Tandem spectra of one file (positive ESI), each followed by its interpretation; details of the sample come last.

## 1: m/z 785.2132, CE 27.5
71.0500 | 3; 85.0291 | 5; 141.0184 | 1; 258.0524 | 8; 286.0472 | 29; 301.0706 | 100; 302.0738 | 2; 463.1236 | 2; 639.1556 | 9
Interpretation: Ion C34H41O21+, likely [M+H]+ of C34H40O21; structure open. Likely class: Flavonoids. (p = 0.96).
Peaks: 639.1556: C28H31O17+; 301.0706: C16H13O6+; 286.0472: C15H10O6+•; 85.0291: C4H5O2+

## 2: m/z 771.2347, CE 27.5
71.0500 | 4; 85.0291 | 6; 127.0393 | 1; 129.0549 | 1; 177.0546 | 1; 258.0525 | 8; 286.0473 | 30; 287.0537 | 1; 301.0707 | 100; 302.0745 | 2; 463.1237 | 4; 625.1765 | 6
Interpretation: Ion C34H43O20+, likely [M+H]+ of C34H42O20; structure open. Likely class: Flavonoids. (p = 0.94).
Peaks: 625.1765: C28H33O16+; 463.1237: C22H23O11+; 301.0707: C16H13O6+; 286.0473: C15H10O6+•; 85.0291: C4H5O2+; 71.0500: C4H7O+

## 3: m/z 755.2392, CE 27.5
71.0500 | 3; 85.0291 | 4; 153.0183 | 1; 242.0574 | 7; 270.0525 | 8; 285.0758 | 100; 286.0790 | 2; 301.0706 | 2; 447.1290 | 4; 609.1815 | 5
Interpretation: Ion C34H43O19+, likely [M+H]+ of C34H42O19; structure open. Likely class: Flavonoids. (p = 0.99).
Possible structures for C34H42O19 [M+H]+ (probability): COc1ccc(-c2cc(=O)c3c(O)cc(OC4OC(COC5OC(C)C(O)C(O)C5O)C(O)C(O)C4OC4OC(CO)C(O)C(O)C4O)cc3o2)cc1: 13%; none of these: 87%
Peaks: 609.1815: C28H33O15+; 447.1290: C22H23O10+; 285.0758: C16H13O5+

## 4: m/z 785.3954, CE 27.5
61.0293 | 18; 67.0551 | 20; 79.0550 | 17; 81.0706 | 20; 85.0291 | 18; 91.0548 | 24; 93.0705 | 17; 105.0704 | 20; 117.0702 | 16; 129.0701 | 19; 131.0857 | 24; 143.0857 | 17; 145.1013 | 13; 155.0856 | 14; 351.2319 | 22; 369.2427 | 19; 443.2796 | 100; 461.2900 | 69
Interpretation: The ion is C39H61O16+. (p = 0.99).
Peaks: 461.2900: C27H41O6+; 443.2796: C27H39O5+; 369.2427: C24H33O3+; 351.2319: C24H31O2+; 155.0856: C12H11+; 145.1013: C11H13+; 143.0857: C11H11+; 131.0857: C10H11+; 129.0701: C10H9+; 117.0702: C9H9+; 105.0704: C8H9+; 93.0705: C7H9+; 91.0548: C7H7+; 85.0291: C4H5O2+; 81.0706: C6H9+; 79.0550: C6H7+; 67.0551: C5H7+; 61.0293: C2H5O2+

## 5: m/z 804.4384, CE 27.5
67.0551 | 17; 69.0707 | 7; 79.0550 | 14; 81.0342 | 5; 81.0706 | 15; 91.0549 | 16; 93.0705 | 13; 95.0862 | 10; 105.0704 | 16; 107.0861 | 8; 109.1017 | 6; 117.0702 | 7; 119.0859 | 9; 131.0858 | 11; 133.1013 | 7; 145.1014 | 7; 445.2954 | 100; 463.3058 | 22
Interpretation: Ion C39H66NO16+, likely [M+NH4]+ of C39H62O16; structure open. (p = 0.96).
Peaks: 463.3058: C27H43O6+; 445.2954: C27H41O5+; 145.1014: C11H13+; 133.1013: C10H13+; 131.0858: C10H11+; 119.0859: C9H11+; 117.0702: C9H9+; 109.1017: C8H13+; 107.0861: C8H11+; 105.0704: C8H9+; 95.0862: C7H11+; 93.0705: C7H9+; 91.0549: C7H7+; 81.0706: C6H9+; 81.0342: C5H5O+; 79.0550: C6H7+; 69.0707: C5H9+; 67.0551: C5H7+

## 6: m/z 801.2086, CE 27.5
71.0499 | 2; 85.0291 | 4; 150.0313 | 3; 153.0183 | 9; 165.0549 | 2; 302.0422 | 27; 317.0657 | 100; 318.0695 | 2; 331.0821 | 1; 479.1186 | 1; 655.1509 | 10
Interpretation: Ion C34H41O22+, likely [M+H]+ of C34H40O22; structure open. Likely class: Flavonoids. (p = 0.97).
Peaks: 655.1509: C28H31O18+; 317.0657: C16H13O7+; 302.0422: C15H10O7+•; 153.0183: C7H5O4+

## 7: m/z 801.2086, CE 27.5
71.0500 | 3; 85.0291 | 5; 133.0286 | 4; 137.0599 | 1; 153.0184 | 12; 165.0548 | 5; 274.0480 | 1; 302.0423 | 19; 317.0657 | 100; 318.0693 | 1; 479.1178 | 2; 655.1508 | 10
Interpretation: Ion C34H41O22+, likely [M+H]+ of C34H40O22; structure open. Likely class: Flavonoids. (p = 0.97).
Peaks: 655.1508: C28H31O18+; 317.0657: C16H13O7+; 302.0423: C15H10O7+•; 165.0548: C9H9O3+; 153.0184: C7H5O4+; 85.0291: C4H5O2+

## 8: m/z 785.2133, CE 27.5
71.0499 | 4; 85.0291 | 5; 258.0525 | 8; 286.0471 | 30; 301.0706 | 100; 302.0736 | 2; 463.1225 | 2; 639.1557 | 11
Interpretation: Ion C34H41O21+, likely [M+H]+ of C34H40O21; structure open. Likely class: Flavonoids. (p = 0.96).
Peaks: 639.1557: C28H31O17+; 301.0706: C16H13O6+; 286.0471: C15H10O6+•; 85.0291: C4H5O2+

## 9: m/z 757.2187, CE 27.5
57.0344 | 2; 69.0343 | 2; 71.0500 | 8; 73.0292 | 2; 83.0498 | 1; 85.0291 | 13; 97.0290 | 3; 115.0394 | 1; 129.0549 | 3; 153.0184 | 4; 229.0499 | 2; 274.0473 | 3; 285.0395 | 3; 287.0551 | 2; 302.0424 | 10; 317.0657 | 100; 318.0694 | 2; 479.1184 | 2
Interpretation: The ion is C33H41O20+. Likely class: Flavonoids. (p = 1.00).
Peaks: 317.0657: C16H13O7+; 302.0424: C15H10O7+•; 85.0291: C4H5O2+; 71.0500: C4H7O+

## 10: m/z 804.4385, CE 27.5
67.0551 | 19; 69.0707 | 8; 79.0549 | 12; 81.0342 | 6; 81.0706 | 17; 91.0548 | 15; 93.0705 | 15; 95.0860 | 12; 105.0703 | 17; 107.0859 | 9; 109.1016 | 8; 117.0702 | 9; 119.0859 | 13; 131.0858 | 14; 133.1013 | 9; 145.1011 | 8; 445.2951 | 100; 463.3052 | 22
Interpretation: Ion C39H66NO16+, likely [M+NH4]+ of C39H62O16; structure open. (p = 0.96).
Peaks: 463.3052: C27H43O6+; 445.2951: C27H41O5+; 145.1011: C11H13+; 133.1013: C10H13+; 131.0858: C10H11+; 119.0859: C9H11+; 117.0702: C9H9+; 109.1016: C8H13+; 107.0859: C8H11+; 105.0703: C8H9+; 95.0860: C7H11+; 93.0705: C7H9+; 91.0548: C7H7+; 81.0706: C6H9+; 81.0342: C5H5O+; 79.0549: C6H7+; 69.0707: C5H9+; 67.0551: C5H7+

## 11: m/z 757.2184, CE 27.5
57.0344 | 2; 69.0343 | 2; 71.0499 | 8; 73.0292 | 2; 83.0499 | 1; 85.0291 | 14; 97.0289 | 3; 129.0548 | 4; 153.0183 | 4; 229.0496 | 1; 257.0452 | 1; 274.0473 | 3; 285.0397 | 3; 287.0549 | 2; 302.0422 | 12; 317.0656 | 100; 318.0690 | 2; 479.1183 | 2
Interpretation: The ion is C33H41O20+. Likely class: Flavonoids. (p = 1.00).
Peaks: 317.0656: C16H13O7+; 302.0422: C15H10O7+•; 153.0183: C7H5O4+; 85.0291: C4H5O2+; 71.0499: C4H7O+

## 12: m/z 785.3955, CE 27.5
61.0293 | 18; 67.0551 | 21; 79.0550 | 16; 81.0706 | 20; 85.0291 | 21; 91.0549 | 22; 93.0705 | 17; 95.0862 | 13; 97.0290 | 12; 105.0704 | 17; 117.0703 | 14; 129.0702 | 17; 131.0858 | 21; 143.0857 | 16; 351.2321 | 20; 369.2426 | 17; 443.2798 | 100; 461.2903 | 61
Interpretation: The ion is C39H61O16+. (p = 0.99).
Peaks: 461.2903: C27H41O6+; 443.2798: C27H39O5+; 369.2426: C24H33O3+; 351.2321: C24H31O2+; 143.0857: C11H11+; 131.0858: C10H11+; 129.0702: C10H9+; 117.0703: C9H9+; 105.0704: C8H9+; 97.0290: C5H5O2+; 95.0862: C7H11+; 93.0705: C7H9+; 91.0549: C7H7+; 85.0291: C4H5O2+; 81.0706: C6H9+; 79.0550: C6H7+; 67.0551: C5H7+; 61.0293: C2H5O2+

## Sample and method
Source given for the study: Robinia pseudoacacia
Mass spectrometer: Q Exactive
Dataset: Reference metabolome of Robinia pseudoacacia, several tissues, redundant spectra removed
